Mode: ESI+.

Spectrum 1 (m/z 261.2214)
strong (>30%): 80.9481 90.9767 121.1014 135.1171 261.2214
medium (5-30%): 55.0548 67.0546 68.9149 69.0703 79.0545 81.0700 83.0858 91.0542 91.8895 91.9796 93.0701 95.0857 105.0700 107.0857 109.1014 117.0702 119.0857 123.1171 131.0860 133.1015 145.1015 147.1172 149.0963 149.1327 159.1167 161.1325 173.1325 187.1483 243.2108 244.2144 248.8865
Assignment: Composition C18H29O+; not identified further. Estimated probability 1.00. Retention 5.3 min.

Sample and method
Species: Mus musculus
Instrument: Q Exactive
Study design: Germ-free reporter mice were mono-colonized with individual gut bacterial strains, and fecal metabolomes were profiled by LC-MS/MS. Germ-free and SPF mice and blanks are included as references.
Material: feces
Treatment: none (germ-free)
Genotype: germ-free
Data set: Mono-Colonized GF Reporter Mice
MassIVE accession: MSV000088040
